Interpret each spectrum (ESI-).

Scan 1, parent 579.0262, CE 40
Vs over 50%: [78.9580 [O3P-], 158.9240, 402.9944, 579.0293 [C15H21N2O18P2- (precursor)]]
S 15 to 50%: [111.0190 [C4H3N2O2-], 323.0291, 254.9897 [C6H8O9P-], 96.9682 [H2O4P-], 272.9576]
M 4 to 15%: [62.9756, 319.3353]
Assignment: Level 2: Uridine 5'-diphosphoglucuronic acid | C15H22N2O18P2 | [M-H]- | O=C(O)C1OC(OP(=O)(O)OP(=O)(O)OCC2OC(n3ccc(O)nc3=O)C(O)C2O)C(O)C(O)C1O Stereochemistry is not determined. It comes off at 221 s.

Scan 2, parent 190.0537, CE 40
Vs over 50%: [148.0428 [C5H10NO2S- (loss of C2H2O)], 142.0500 [C6H8NO3- (loss of CH4S)], 190.0536 [C7H12NO3S- (precursor)]]
S 15 to 50%: [84.0443 [C4H6NO-], 98.0602 [C5H8NO- (loss of C2H4O2S)]]
M 4 to 15%: [112.0390 [C5H6NO2- (loss of C2H6OS)], 143.8634, 149.0452, 143.0525]
W up to 4%: [102.9478, 100.0396 [C4H6NO2- (loss of C3H6OS)], 127.8684, 150.0374, 144.8658, 148.0686, 142.0749]
Assignment: [M-H]- of N-acetyl-dl-methionine (C7H13NO3S); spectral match. CSCCC(N=C(C)O)C(=O)O. It comes off at 194 s.

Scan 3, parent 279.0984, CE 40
Vs over 50%: [164.0706 [C9H10NO2- from *NC(Cc1ccccc1)C(=O)O], 261.0864 [C13H13N2O4- (loss of H2O)], 126.0421 [C5H6N2O2-•]]
S 15 to 50%: [113.0345 [C4H5N2O2-], 147.0444 [C9H7O2- from *C(Cc1ccccc1)C(=O)O], 109.0153 [C5H3NO2-•], 199.0875, 217.0994, 148.0760 [C9H10NO-]]
M 4 to 15%: [165.9408, 175.0865 [C10H11N2O-], 165.0722]
Assignment: C13H16N2O5, seen as [M-H]-. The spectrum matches Asp-Phe, NC(CC(=O)O)C(=O)NC(Cc1ccccc1)C(=O)O (MSI level 2). It comes off at 200 s.

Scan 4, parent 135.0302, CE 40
Vs over 50%: [135.0301 [C5H3N4O- (precursor)], 92.0244 [C4H2N3- (loss of HNCO)]]
M 4 to 15%: [99.9245, 65.0135 [C3HN2- (loss of C2H2N2O)]]
W up to 4%: [91.0543]
Assignment: Ion formula C5H3N4O-; adduct and structure open. It comes off at 197 s.

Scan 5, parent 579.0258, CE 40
Vs over 50%: [78.9580 [O3P-], 158.9247, 402.9984]
S 15 to 50%: [111.0186 [C4H3N2O2-], 323.0274, 254.9895 [C6H8O9P-], 96.9676]
M 4 to 15%: [272.9570, 403.1002, 380.8461]
Assignment: Uridine 5'-diphosphoglucuronic acid, C15H22N2O18P2, [M-H]-, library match (level 2). SMILES O=C(O)C1OC(OP(=O)(O)OP(=O)(O)OCC2OC(n3ccc(O)nc3=O)C(O)C2O)C(O)C(O)C1O Stereochemistry is not determined. It comes off at 205 s.

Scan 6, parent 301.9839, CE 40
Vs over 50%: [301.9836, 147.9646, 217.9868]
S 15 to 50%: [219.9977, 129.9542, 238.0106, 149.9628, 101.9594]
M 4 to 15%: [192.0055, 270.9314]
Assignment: Unassigned. It comes off at 215 s.

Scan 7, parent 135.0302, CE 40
Vs over 50%: [135.0302 [C5H3N4O- (precursor)], 92.0243 [C4H2N3- (loss of HNCO)]]
W up to 4%: [99.9245]
Assignment: Ion formula C5H3N4O-; adduct and structure open. It comes off at 184 s.

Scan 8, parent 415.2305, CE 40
Vs over 50%: [415.2304 [C17H31N6O6- (precursor)], 131.0816 [C5H11N2O2-]]
S 15 to 50%: [385.2201, 303.0936, 200.1740, 173.1034 [C6H13N4O2-], 257.1972 [C12H25N4O2-], 213.0245 [C6H5N4O5-]]
M 4 to 15%: [343.1949 [C15H27N4O5- (loss of C2H4N2O)], 213.0637, 58.0288 [C2H4NO-], 329.0647, 94.9242]
Assignment: C17H31N6O6-; most likely C17H32N6O6 as [M-H]-. No structure assigned. It comes off at 191 s.

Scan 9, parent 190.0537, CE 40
Vs over 50%: [148.0428 [C5H10NO2S- (loss of C2H2O)], 142.0499 [C6H8NO3- (loss of CH4S)], 190.0534 [C7H12NO3S- (precursor)]]
S 15 to 50%: [84.0445 [C4H6NO-], 143.8644, 98.0602 [C5H8NO- (loss of C2H4O2S)]]
M 4 to 15%: [112.0386 [C5H6NO2- (loss of C2H6OS)], 102.9475, 144.8652, 149.0449, 127.8691, 143.0540, 61.9866, 148.0700]
W up to 4%: [150.0383, 100.0394 [C4H6NO2- (loss of C3H6OS)]]
Assignment: Level 2: N-acetyl-dl-methionine | C7H13NO3S | [M-H]- | CSCCC(N=C(C)O)C(=O)O. It comes off at 201 s.

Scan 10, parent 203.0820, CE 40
Vs over 50%: [203.0821 [C11H11N2O2- (precursor)], 116.0494 [C8H6N- from *c1c[nH]c2ccccc12]]
S 15 to 50%: [142.0648 [C10H8N- (loss of CH3NO2)], 74.0233 [C2H4NO2- glycinate], 159.0926 [C10H11N2- (loss of CO2)], 72.0076]
M 4 to 15%: [156.9986, 129.0031, 117.0527, 186.0541 [C11H8NO2- (loss of NH3)], 123.8778, 166.8319]
W up to 4%: [82.8730]
Assignment: Level 2: Tryptophan | C11H12N2O2 | [M-H]- | NC(Cc1c[nH]c2ccccc12)C(=O)O. It comes off at 200 s.

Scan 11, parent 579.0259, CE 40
Vs over 50%: [78.9579 [O3P-], 158.9244, 402.9908 [C9H13N2O12P2-]]
S 15 to 50%: [579.0208 [C15H21N2O18P2- (precursor)], 111.0184 [C4H3N2O2-], 323.0267, 96.9683 [H2O4P-], 254.9902 [C6H8O9P-]]
M 4 to 15%: [521.5866, 312.0130, 117.0263, 68.9126]
Assignment: Level 2: Uridine 5'-diphosphoglucuronic acid | C15H22N2O18P2 | [M-H]- | OC1C(O)C(OP(=O)(O)OP(=O)(O)OCC2OC(n3ccc(O)nc3=O)C(O)C2O)OC(C(=O)O)C1O Regioisomers cannot be ruled out by MS2. It comes off at 194 s.

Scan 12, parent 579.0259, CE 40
Vs over 50%: [78.9580 [O3P-], 158.9253, 402.9920 [C9H13N2O12P2-]]
S 15 to 50%: [579.0306, 111.0191 [C4H3N2O2-], 323.0295 [C14H12O7P-], 96.9685 [H2O4P-], 254.9885, 272.9520]
M 4 to 15%: [533.7302]
Assignment: C15H22N2O18P2, seen as [M-H]-. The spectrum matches Uridine 5'-diphosphoglucuronic acid, O=C(O)C1OC(OP(=O)(O)OP(=O)(O)OCC2OC(n3ccc(O)nc3=O)C(O)C2O)C(O)C(O)C1O (MSI level 2). Stereochemistry is not determined. It comes off at 209 s.

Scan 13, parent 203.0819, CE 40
Vs over 50%: [203.0819 [C11H11N2O2- (precursor)], 116.0495 [C8H6N- from *c1c[nH]c2ccccc12]]
S 15 to 50%: [74.0236 [C2H4NO2- glycinate], 142.0654 [C10H8N- (loss of CH3NO2)], 159.0919 [C10H11N2- (loss of CO2)]]
M 4 to 15%: [72.0079 [C2H2NO2-], 117.0520, 186.0558]
W up to 4%: [143.0664, 130.0653 [C9H8N- from *Cc1c[nH]c2ccccc12], 156.9972]
Assignment: Putatively Tryptophan (C11H12N2O2, [M-H]-): NC(Cc1c[nH]c2ccccc12)C(=O)O. It comes off at 196 s.

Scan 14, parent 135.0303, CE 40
Vs over 50%: [135.0298 [C5H3N4O- (precursor)], 92.0243 [C4H2N3- (loss of HNCO)]]
M 4 to 15%: [99.9250]
Assignment: Ion formula C5H3N4O-; adduct and structure open. It comes off at 207 s.

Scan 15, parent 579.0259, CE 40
Vs over 50%: [78.9581 [O3P-], 158.9243, 402.9924 [C9H13N2O12P2-]]
S 15 to 50%: [579.0264 [C15H21N2O18P2- (precursor)], 323.0296 [C14H12O7P-], 111.0186 [C4H3N2O2-], 254.9887, 96.9682 [H2O4P-]]
M 4 to 15%: [272.9550 [C5H7O9P2-], 128.0179]
Assignment: Putatively Uridine 5'-diphosphoglucuronic acid (C15H22N2O18P2, [M-H]-): O=C(O)C1OC(OP(=O)(O)OP(=O)(O)OCC2OC(n3ccc(O)nc3=O)C(O)C2O)C(O)C(O)C1O Isomers are not excluded. It comes off at 181 s.

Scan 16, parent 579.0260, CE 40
Vs over 50%: [78.9578 [O3P-], 158.9240, 402.9932 [C9H13N2O12P2-]]
S 15 to 50%: [579.0237 [C15H21N2O18P2- (precursor)], 323.0273, 111.0189 [C4H3N2O2-], 96.9680 [H2O4P-], 254.9912]
M 4 to 15%: [272.9523, 80.0804, 127.0251]
Assignment: [M-H]- of Uridine 5'-diphosphoglucuronic acid (C15H22N2O18P2); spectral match. O=C(O)C1OC(OP(=O)(O)OP(=O)(O)OCC2OC(n3ccc(O)nc3=O)C(O)C2O)C(O)C(O)C1O Isomers are not excluded. It comes off at 201 s.

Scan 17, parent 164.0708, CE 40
Vs over 50%: [147.0442 [C9H7O2- (loss of NH3)], 164.0706 [C9H10NO2- (precursor)]]
S 15 to 50%: [72.0079 [C2H2NO2- (loss of C7H8)]]
M 4 to 15%: [136.9338, 61.9866, 80.1126, 121.0649 [C8H9O- (loss of HNCO)], 127.1148]
Assignment: Ion formula C9H10NO2-; adduct and structure open. It comes off at 197 s.

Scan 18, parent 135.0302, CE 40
Vs over 50%: [135.0297 [C5H3N4O- (precursor)], 92.0242 [C4H2N3- (loss of HNCO)]]
M 4 to 15%: [99.9245]
Assignment: Ion formula C5H3N4O-; adduct and structure open. It comes off at 200 s.

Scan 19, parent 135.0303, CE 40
Vs over 50%: [135.0296 [C5H3N4O- (precursor)], 92.0243 [C4H2N3- (loss of HNCO)]]
M 4 to 15%: [99.9249]
Assignment: Ion formula C5H3N4O-; adduct and structure open. It comes off at 220 s.

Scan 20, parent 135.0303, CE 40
Vs over 50%: [135.0298 [C5H3N4O- (precursor)], 92.0241 [C4H2N3- (loss of HNCO)]]
M 4 to 15%: [99.9253]
Assignment: Ion formula C5H3N4O-; adduct and structure open. It comes off at 210 s.

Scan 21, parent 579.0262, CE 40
Vs over 50%: [78.9580 [O3P-], 158.9247, 402.9927 [C9H13N2O12P2-]]
S 15 to 50%: [579.0222 [C15H21N2O18P2- (precursor)], 111.0186 [C4H3N2O2-], 323.0286 [C7H17O10P2-], 96.9684 [H2O4P-], 254.9914]
M 4 to 15%: [303.1185, 272.9555]
Assignment: C15H22N2O18P2, seen as [M-H]-. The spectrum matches Uridine 5'-diphosphoglucuronic acid, O=C(O)C1OC(OP(=O)(O)OP(=O)(O)OCC2OC(n3ccc(O)nc3=O)C(O)C2O)C(O)C(O)C1O (MSI level 2). A positional isomer or stereoisomer could give the same spectrum. It comes off at 215 s.

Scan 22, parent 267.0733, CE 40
Vs over 50%: [135.0300 [C5H3N4O-]]
S 15 to 50%: [267.0730 [C10H11N4O5- (precursor)]]
M 4 to 15%: [152.9457, 221.8412, 158.0505]
Assignment: C10H11N4O5-; most likely C10H12N4O5 as [M-H]-. No structure assigned. It comes off at 185 s.
Possible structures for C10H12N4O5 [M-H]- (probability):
Inosine, O=c1nc[nH]c2c1ncn2C1OC(CO)C(O)C1O (0.38)
Allopurinol riboside, OCC1OC(n2ncc3c(O)ncnc32)C(O)C1O (0.13)
O=c1c2[nH]cnc2ncn1C1OC(CO)C(O)C1O (0.03)
not listed (0.46)

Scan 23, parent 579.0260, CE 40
Vs over 50%: [78.9579 [O3P-], 158.9242, 402.9908 [C9H13N2O12P2-], 303.1005, 579.0325]
S 15 to 50%: [111.0178, 254.9900 [C6H8O9P-], 323.0303 [C14H12O7P-], 211.9703, 96.9688 [H2O4P-]]
M 4 to 15%: [272.9609]
Assignment: [M-H]- of Uridine 5'-diphosphoglucuronic acid (C15H22N2O18P2); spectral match. O=C(O)C1OC(OP(=O)(O)OP(=O)(O)OCC2OC(n3ccc(O)nc3=O)C(O)C2O)C(O)C(O)C1O Isomers are not excluded. It comes off at 191 s.

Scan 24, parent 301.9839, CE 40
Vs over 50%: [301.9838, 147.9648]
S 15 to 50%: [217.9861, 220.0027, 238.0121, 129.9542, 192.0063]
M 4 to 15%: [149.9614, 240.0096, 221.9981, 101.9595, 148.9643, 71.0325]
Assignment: No confident match or formula. It comes off at 211 s.

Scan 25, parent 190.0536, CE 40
Vs over 50%: [148.0428 [C5H10NO2S- (loss of C2H2O)], 142.0499 [C6H8NO3- (loss of CH4S)], 190.0536 [C7H12NO3S- (precursor)], 143.8644]
S 15 to 50%: [127.8695, 84.0444 [C4H6NO-], 102.9478]
M 4 to 15%: [144.8655, 98.0609 [C5H8NO- (loss of C2H4O2S)], 61.9877, 112.0394 [C5H6NO2- (loss of C2H6OS)], 145.8612, 146.9391, 161.8784, 143.0524]
Assignment: Ion formula C7H12NO3S-; adduct and structure open. Class: Carboxylic acids and derivatives. It comes off at 204 s.

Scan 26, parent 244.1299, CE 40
Vs over 50%: [130.0863 [C6H12NO2-], 244.1293 [C10H18N3O4- (precursor)], 143.1182 [C7H15N2O-]]
S 15 to 50%: [130.8878, 113.0347 [C4H5N2O2-], 200.1396 [C9H18N3O2- (loss of CO2)], 216.0715, 73.0393 [C2H5N2O-]]
M 4 to 15%: [61.9874, 71.9150, 83.0431]
Assignment: Ion formula C10H18N3O4-; adduct and structure open. It comes off at 186 s.

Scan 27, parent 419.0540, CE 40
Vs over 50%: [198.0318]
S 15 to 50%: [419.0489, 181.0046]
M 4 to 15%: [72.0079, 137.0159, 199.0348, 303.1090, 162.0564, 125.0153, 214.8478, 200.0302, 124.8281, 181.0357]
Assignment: No annotation. It comes off at 196 s.

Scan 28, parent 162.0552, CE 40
Vs over 50%: [162.0553 [C9H8NO2- (precursor)]]
S 15 to 50%: [116.0495 [C8H6N- (loss of CH2O2)], 118.0651 [C8H8N- (loss of CO2)]]
M 4 to 15%: [147.0442]
W up to 4%: [117.0529, 143.8645, 117.9269]
Assignment: Ion formula C9H8NO2-; adduct and structure open. May be an in-source fragment. It comes off at 196 s.

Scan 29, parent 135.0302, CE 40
Vs over 50%: [135.0298 [C5H3N4O- (precursor)], 92.0243 [C4H2N3- (loss of HNCO)]]
M 4 to 15%: [99.9244]
Assignment: Ion formula C5H3N4O-; adduct and structure open. It comes off at 203 s.

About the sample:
Organism: Homo sapiens
MS platform: Thermo Q Exactive HF-X Orbitrap
Preparation in this study: Cells quenched in liquid nitrogen, ground and extracted with methanol:water 4:1 with internal standards, ultrasonicated, centrifuged; reversed-phase UPLC (HSS T3) with Q Exactive HF-X, positive and negative ion modes.
Sample: material: gastric cancer cells; strain: SNU-668 Erastin-resistant; method: negative ion mode; genotype: non-targeting control shRNA; sample source: NC3
Title: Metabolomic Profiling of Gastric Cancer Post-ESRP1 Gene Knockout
